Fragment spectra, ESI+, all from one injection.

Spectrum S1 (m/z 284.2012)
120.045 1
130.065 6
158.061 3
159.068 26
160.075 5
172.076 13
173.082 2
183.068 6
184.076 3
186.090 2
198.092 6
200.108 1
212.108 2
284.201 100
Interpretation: C19H26NO+; most likely C19H25NO as [M+H]+. No structure assigned. Confidence 0.86. Observed at 891 s.
Annotated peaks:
- 120.045: C7H6NO+
- 130.065: C9H8N+
- 158.061: C10H8NO+
- 159.068: C10H9NO+•
- 160.075: C10H10NO+
- 172.076: C11H10NO+
- 184.076: C12H10NO+
- 198.092: C13H12NO+ (loss of C6H14)
- 200.108: C13H14NO+ (loss of C6H12)
- 212.108: C14H14NO+ (loss of C5H12)
- 284.201: precursor
Candidates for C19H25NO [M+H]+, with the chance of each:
- 0.10 CCCCCCCC=CCc1cc(=O)c2ccccc2[nH]1 (in silico)
- 0.90 not listed

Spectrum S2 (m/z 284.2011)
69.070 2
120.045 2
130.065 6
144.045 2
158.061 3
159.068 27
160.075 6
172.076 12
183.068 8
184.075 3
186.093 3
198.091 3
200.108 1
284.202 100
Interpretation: C19H26NO+; most likely C19H25NO as [M+H]+. No structure assigned. Confidence 0.97. Observed at 892 s.
Annotated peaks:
- 69.070: C5H9+
- 120.045: C7H6NO+
- 130.065: C9H8N+
- 144.045: C9H6NO+
- 158.061: C10H8NO+
- 159.068: C10H9NO+•
- 172.076: C11H10NO+
- 198.091: C13H12NO+ (loss of C6H14)
- 284.202: precursor

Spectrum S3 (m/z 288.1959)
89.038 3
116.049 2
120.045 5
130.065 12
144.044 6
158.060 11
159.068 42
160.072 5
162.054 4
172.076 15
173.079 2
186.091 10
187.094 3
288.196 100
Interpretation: Ion formula C18H26NO2+; adduct and structure open. Class: Quinolines and derivatives. Confidence 1.00. Observed at 896 s.
Annotated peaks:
- 89.038: C7H5+
- 116.049: C8H6N+
- 120.045: C7H6NO+
- 130.065: C9H8N+
- 144.044: C9H6NO+
- 158.060: C10H8NO+
- 159.068: C10H9NO+•
- 162.054: C9H8NO2+
- 172.076: C11H10NO+
- 186.091: C12H12NO+
- 288.196: precursor

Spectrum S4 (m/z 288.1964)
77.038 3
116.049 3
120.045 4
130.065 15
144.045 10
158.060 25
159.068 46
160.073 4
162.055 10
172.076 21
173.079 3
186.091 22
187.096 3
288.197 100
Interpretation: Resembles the [M+H]+ spectrum of a known compound (CCCCCCCCCc1c(C)c(O)c2ccccc2[n+]1[O-], m/z 302.2115); the precursor differs by -CH2. Ion C18H26NO2+, neutral C18H25NO2. The link is tentative. Observed at 896 s.
Annotated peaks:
- 116.049: C8H6N+
- 120.045: C7H6NO+
- 130.065: C9H8N+
- 144.045: C9H6NO+
- 158.060: C10H8NO+
- 159.068: C10H9NO+•
- 162.055: C9H8NO2+
- 172.076: C11H10NO+
- 186.091: C12H12NO+
- 288.197: precursor

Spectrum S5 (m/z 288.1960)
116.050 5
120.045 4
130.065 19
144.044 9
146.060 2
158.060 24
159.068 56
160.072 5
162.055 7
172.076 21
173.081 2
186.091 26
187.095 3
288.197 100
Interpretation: Ion formula C18H26NO2+; adduct and structure open. Confidence 1.00. Observed at 897 s.
Annotated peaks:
- 116.050: C8H6N+
- 120.045: C7H6NO+
- 130.065: C9H8N+
- 144.044: C9H6NO+
- 146.060: C9H8NO+
- 158.060: C10H8NO+
- 159.068: C10H9NO+•
- 162.055: C9H8NO2+
- 172.076: C11H10NO+
- 186.091: C12H12NO+
- 288.197: precursor

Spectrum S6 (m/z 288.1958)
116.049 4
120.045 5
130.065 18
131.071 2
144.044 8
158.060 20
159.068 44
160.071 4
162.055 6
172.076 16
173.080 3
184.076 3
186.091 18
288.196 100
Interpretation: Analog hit: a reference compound | CCCCCCCCCc1c(C)c(O)c2ccccc2[n+]1[O-] | [M+H]+ | delta -14.0157 | -CH2. Likely C18H25NO2, observed as [M+H]+. Probably one CH2 fewer (demethylated form or lower homolog); the site is not known. The scaffold is a hypothesis. Observed at 898 s.
Annotated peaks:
- 116.049: C8H6N+
- 120.045: C7H6NO+
- 130.065: C9H8N+
- 144.044: C9H6NO+
- 158.060: C10H8NO+
- 159.068: C10H9NO+•
- 162.055: C9H8NO2+
- 172.076: C11H10NO+
- 186.091: C12H12NO+
- 288.196: precursor

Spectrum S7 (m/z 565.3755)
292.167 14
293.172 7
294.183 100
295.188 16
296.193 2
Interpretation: Ion formula C36H50N2NaO2+; adduct and structure open. Confidence 0.98. Observed at 899 s.
Annotated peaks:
- 292.167: C18H23NNaO+
- 294.183: C18H25NNaO+

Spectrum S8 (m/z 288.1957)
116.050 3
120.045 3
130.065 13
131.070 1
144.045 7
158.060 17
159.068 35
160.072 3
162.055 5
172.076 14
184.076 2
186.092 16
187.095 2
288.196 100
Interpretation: Ion formula C18H26NO2+; adduct and structure open. Confidence 1.00. Observed at 899 s.
Annotated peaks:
- 116.050: C8H6N+
- 120.045: C7H6NO+
- 130.065: C9H8N+
- 144.045: C9H6NO+
- 158.060: C10H8NO+
- 159.068: C10H9NO+•
- 162.055: C9H8NO2+
- 172.076: C11H10NO+
- 186.092: C12H12NO+
- 288.196: precursor

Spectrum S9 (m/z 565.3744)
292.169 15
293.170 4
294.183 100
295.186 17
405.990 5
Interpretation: Ion formula C36H50N2NaO2+; adduct and structure open. Confidence 0.98. Observed at 899 s.
Annotated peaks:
- 292.169: C18H23NNaO+
- 294.183: C18H25NNaO+

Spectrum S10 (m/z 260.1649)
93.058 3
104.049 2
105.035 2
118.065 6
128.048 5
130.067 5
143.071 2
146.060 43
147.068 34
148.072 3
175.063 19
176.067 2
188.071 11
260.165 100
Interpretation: C16H21NO2, [M+H]+: 2-heptyl-3-hydroxy-4(1H)-Quinolone or an isomer (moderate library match). O=c1c(O)c(CCCCCCC)[nH]c2ccccc12. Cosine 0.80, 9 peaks. Observed at 900 s.
Annotated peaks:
- 104.049: C7H6N+
- 118.065: C8H8N+
- 146.060: C9H8NO+
- 147.068: C9H9NO+•
- 175.063: C10H9NO2+•
- 188.071: C11H10NO2+ (loss of C5H12)
- 260.165: precursor

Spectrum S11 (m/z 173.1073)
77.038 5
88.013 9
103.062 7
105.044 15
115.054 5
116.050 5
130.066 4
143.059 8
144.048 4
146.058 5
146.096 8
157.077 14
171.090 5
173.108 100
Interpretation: Ion formula C11H13N2+; adduct and structure open. Confidence 0.98. Observed at 900 s.
Annotated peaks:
- 77.038: C6H5+ (loss of C5H8N2)
- 105.044: C6H5N2+ (loss of C5H8)
- 115.054: C9H7+ (loss of C2H6N2)
- 116.050: C8H6N+ (loss of C3H7N)
- 130.066: C9H8N+ (loss of C2H5N)
- 146.096: C10H12N+ (loss of HCN)
- 157.077: C10H9N2+ (loss of CH4)
- 173.108: precursor

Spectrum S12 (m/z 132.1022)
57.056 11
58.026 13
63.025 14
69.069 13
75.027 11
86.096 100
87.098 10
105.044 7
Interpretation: C6H14NO2+; most likely C6H13NO2 as [M+H]+. No structure assigned. Confidence 0.96. Observed at 902 s.
Annotated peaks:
- 86.096: C5H12N+ (loss of CH2O2)
Candidates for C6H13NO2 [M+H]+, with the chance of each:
- 0.30 Isoleucine, CCC(C)C(N)C(=O)O
- 0.10 Leucine, CC(C)CC(N)C(=O)O
- 0.04 Norleucine, CCCCC(N)C(=O)O
- 0.56 not listed

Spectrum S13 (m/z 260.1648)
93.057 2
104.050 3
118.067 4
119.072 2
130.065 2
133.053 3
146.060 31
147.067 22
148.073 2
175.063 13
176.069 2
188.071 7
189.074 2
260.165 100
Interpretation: Level 3: C16H21NO2 | [M+H]+ | 2-heptyl-3-hydroxy-4(1H)-Quinolone or isomer | CCCCCCCc1[nH]c2ccccc2c(=O)c1O. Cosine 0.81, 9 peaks. Observed at 902 s.
Annotated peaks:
- 104.050: C7H6N+
- 130.065: C9H8N+
- 146.060: C9H8NO+
- 147.067: C9H9NO+•
- 175.063: C10H9NO2+•
- 188.071: C11H10NO2+ (loss of C5H12)
- 260.165: precursor

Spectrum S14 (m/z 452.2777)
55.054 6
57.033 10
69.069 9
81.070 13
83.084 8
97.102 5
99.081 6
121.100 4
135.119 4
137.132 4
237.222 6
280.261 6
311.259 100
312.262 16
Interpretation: Fragments are those of a lysophosphatidylethanolamine. Mass fits LPE 16:1, C21H42NO7P, as [M+H]+. The chain is known only by its carbons and double bonds. Observed at 904 s.
Annotated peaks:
- 55.054: C4H7+
- 57.033: C3H5O+
- 69.069: C5H9+
- 81.070: C6H9+
- 99.081: C6H11O+
- 121.100: C9H13+
- 137.132: C10H17+
- 237.222: C16H29O+
- 311.259: C19H35O3+

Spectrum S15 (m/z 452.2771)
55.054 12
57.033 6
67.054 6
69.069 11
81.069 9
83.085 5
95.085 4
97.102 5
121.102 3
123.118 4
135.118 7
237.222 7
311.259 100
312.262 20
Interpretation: LPE 16:1, C21H42NO7P, [M+H]+; lysophosphatidylethanolamine by its class-specific fragments. Observed at 904 s.
Annotated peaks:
- 55.054: C4H7+
- 57.033: C3H5O+
- 67.054: C5H7+
- 81.069: C6H9+
- 83.085: C6H11+
- 97.102: C7H13+
- 135.118: C10H15+
- 237.222: C16H29O+
- 311.259: C19H35O3+

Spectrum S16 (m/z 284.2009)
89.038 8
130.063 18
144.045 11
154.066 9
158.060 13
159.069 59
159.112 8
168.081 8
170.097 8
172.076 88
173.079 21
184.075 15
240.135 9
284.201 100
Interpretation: C19H26NO+; most likely C19H25NO as [M+H]+. No structure assigned. Class: Quinolines and derivatives. Confidence 0.91. Observed at 905 s.
Annotated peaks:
- 89.038: C7H5+
- 144.045: C9H6NO+
- 158.060: C10H8NO+
- 159.069: C10H9NO+•
- 168.081: C12H10N+
- 170.097: C12H12N+
- 172.076: C11H10NO+
- 284.201: precursor
Candidates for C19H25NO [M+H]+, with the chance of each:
- 0.13 CCCCCCCCC=Cc1cc(=O)c2ccccc2[nH]1 (in silico)
- 0.87 not listed

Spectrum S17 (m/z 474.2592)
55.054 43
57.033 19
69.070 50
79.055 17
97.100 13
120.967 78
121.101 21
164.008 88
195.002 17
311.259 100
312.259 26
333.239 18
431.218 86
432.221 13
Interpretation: C21H42NNaO7P+; most likely C21H42NO7P as [M+Na]+. No structure assigned. Class: Glycerophospholipids. Confidence 0.94. Observed at 905 s.
Annotated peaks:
- 55.054: C4H7+
- 57.033: C3H5O+
- 69.070: C5H9+
- 79.055: C6H7+
- 121.101: C9H13+
- 164.008: C2H8NNaO4P+
- 195.002: C3H9NaO6P+
- 311.259: C19H35O3+
- 333.239: C19H34NaO3+
- 431.218: C19H37NaO7P+ (loss of C2H5N)

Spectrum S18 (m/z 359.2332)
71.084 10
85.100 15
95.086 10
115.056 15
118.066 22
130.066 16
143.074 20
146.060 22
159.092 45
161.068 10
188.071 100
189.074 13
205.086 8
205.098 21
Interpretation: Level 3: C21H30N2O3 | [M+H]+ | C10:0 N-Acyl Tryptophan or isomer | CCCCCCCCCC(=O)NC(Cc1c[nH]c2ccccc12)C(=O)O. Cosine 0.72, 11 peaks. Observed at 907 s.
Annotated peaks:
- 95.086: C7H11+
- 118.066: C8H8N+
- 130.066: C9H8N+
- 143.074: C10H9N+•
- 146.060: C9H8NO+
- 159.092: C10H11N2+
- 188.071: C11H10NO2+
- 205.098: C11H13N2O2+

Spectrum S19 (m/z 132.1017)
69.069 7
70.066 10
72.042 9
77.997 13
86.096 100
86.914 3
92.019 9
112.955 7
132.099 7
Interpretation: C6H14NO2+; most likely C6H13NO2 as [M+H]+. No structure assigned. Confidence 0.99. Observed at 909 s.
Annotated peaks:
- 70.066: C4H8N+ (loss of C2H6O2)
- 86.096: C5H12N+ (loss of CH2O2)
Candidates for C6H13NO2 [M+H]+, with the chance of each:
- 0.30 Isoleucine, CCC(C)C(N)C(=O)O
- 0.09 Leucine, CC(C)CC(N)C(=O)O
- 0.04 Norleucine, CCCCC(N)C(=O)O
- 0.57 not listed

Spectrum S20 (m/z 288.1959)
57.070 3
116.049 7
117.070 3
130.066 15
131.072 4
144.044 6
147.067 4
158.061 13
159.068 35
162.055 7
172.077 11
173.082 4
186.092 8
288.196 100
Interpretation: Ion formula C18H26NO2+; adduct and structure open. Confidence 1.00. Observed at 910 s.
Annotated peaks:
- 57.070: C4H9+
- 116.049: C8H6N+
- 117.070: C9H9+
- 130.066: C9H8N+
- 144.044: C9H6NO+
- 147.067: C9H9NO+•
- 158.061: C10H8NO+
- 159.068: C10H9NO+•
- 162.055: C9H8NO2+
- 186.092: C12H12NO+
- 288.196: precursor

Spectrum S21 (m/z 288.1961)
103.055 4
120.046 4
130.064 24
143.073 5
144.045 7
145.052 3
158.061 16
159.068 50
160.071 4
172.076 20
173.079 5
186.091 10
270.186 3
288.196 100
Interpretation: Ion formula C18H26NO2+; adduct and structure open. Class: Quinolines and derivatives. Confidence 1.00. Observed at 911 s.
Annotated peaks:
- 103.055: C8H7+
- 130.064: C9H8N+
- 144.045: C9H6NO+
- 158.061: C10H8NO+
- 159.068: C10H9NO+•
- 172.076: C11H10NO+
- 186.091: C12H12NO+
- 270.186: C18H24NO+ (loss of H2O)
- 288.196: precursor

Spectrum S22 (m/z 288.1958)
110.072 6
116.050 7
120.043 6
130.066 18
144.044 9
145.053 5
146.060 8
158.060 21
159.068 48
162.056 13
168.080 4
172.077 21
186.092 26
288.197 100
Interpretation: Ion formula C18H26NO2+; adduct and structure open. Class: Quinolines and derivatives. Confidence 1.00. Observed at 911 s.
Annotated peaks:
- 116.050: C8H6N+
- 130.066: C9H8N+
- 144.044: C9H6NO+
- 146.060: C9H8NO+
- 158.060: C10H8NO+
- 159.068: C10H9NO+•
- 162.056: C9H8NO2+
- 186.092: C12H12NO+
- 288.197: precursor

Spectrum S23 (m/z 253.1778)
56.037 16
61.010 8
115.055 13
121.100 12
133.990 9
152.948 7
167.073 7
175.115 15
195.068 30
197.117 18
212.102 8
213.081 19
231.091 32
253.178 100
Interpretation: Unknown. Observed at 912 s.

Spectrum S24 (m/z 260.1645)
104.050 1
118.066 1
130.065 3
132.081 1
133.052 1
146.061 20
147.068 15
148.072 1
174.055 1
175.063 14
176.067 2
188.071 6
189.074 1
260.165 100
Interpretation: [M+H]+ of 2-heptyl-3-hydroxy-4(1H)-Quinolone (C16H21NO2); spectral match. CCCCCCCc1[nH]c2ccccc2c(=O)c1O. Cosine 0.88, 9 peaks. Observed at 915 s.
Annotated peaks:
- 104.050: C7H6N+
- 118.066: C8H8N+
- 130.065: C9H8N+
- 146.061: C9H8NO+
- 147.068: C9H9NO+•
- 174.055: C10H8NO2+ (piece *Cc1[nH]c2ccccc2c(=O)c1O)
- 175.063: C10H9NO2+•
- 188.071: C11H10NO2+ (piece *CCc1[nH]c2ccccc2c(=O)c1O)
- 260.165: precursor

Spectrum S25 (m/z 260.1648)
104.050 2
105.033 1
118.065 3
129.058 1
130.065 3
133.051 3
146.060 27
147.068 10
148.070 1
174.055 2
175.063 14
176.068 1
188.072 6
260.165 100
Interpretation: C16H21NO2, seen as [M+H]+. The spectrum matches 2-heptyl-3-hydroxy-4(1H)-Quinolone, CCCCCCCc1[nH]c2ccccc2c(=O)c1O (MSI level 2). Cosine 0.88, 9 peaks. Observed at 915 s.
Annotated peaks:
- 104.050: C7H6N+
- 118.065: C8H8N+
- 130.065: C9H8N+
- 146.060: C9H8NO+
- 147.068: C9H9NO+•
- 174.055: C10H8NO2+ (piece *Cc1[nH]c2ccccc2c(=O)c1O)
- 175.063: C10H9NO2+•
- 260.165: precursor

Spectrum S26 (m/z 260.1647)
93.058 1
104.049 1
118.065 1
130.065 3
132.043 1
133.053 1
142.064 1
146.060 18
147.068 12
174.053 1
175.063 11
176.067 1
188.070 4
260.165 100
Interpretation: [M+H]+, C16H21NO2, CCCCCCCc1[nH]c2ccccc2c(=O)c1O, 2-heptyl-3-hydroxy-4(1H)-Quinolone [level 2]. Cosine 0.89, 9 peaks. Observed at 916 s.
Annotated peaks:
- 104.049: C7H6N+
- 118.065: C8H8N+
- 130.065: C9H8N+
- 146.060: C9H8NO+
- 147.068: C9H9NO+•
- 175.063: C10H9NO2+•
- 188.070: C11H10NO2+ (piece *CCc1[nH]c2ccccc2c(=O)c1O)
- 260.165: precursor

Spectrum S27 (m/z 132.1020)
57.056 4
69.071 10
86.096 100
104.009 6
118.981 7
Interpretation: C6H14NO2+; most likely C6H13NO2 as [M+H]+. No structure assigned. Confidence 0.93. Observed at 918 s.
Annotated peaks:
- 86.096: C5H12N+ (loss of CH2O2)
Candidates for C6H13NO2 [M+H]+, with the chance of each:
- 0.37 Isoleucine, CCC(C)C(N)C(=O)O
- 0.13 Leucine, CC(C)CC(N)C(=O)O
- 0.05 Norleucine, CCCCC(N)C(=O)O
- 0.45 not listed

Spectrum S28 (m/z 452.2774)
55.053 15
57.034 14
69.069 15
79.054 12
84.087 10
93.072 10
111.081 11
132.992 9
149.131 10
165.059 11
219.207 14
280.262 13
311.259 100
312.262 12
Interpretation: Lipid: LPE 16:1 (C21H42NO7P, [M+H]+). Double-bond position and branching are not determined. Observed at 919 s.
Annotated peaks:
- 57.034: C3H5O+
- 79.054: C6H7+
- 111.081: C7H11O+
- 311.259: C19H35O3+

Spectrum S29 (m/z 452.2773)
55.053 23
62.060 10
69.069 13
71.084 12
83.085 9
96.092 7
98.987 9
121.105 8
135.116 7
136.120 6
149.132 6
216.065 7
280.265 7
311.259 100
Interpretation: [M+H]+ of LPE 16:1, C21H42NO7P (rule-based lipid annotation). Observed at 920 s.
Annotated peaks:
- 62.060: C2H8NO+
- 69.069: C5H9+
- 83.085: C6H11+
- 135.116: C10H15+
- 149.132: C11H17+
- 311.259: C19H35O3+

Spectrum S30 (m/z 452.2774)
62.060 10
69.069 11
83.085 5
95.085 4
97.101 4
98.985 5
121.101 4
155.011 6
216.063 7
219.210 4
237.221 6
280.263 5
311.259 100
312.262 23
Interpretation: [M+H]+ of LPE 16:1, C21H42NO7P (rule-based lipid annotation). Observed at 922 s.
Annotated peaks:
- 62.060: C2H8NO+
- 69.069: C5H9+
- 83.085: C6H11+
- 95.085: C7H11+
- 98.985: H4O4P+
- 155.011: C3H8O5P+
- 216.063: C5H15NO6P+
- 219.210: C16H27+
- 237.221: C16H29O+
- 280.263: C18H34NO+
- 311.259: C19H35O3+

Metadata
Organism: Pseudomonas aeruginosa
Instrument: timsTOF Pro
Preparation in this study: Cell pellets extracted in methanol with internal standards, dried, resuspended in 50% acetonitrile with 0.1% formic acid; reversed-phase C18 UHPLC on a Bruker timsTOF Pro, ESI positive.
Extract: methanol
Material: bacterial cell pellet
Method: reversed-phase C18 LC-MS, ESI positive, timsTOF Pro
Strain: isolate F2030
Medium: LB medium
Time: grown to OD600 about 2
Dataset: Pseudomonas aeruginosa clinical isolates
Keywords: Pseudomonas aeruginosa
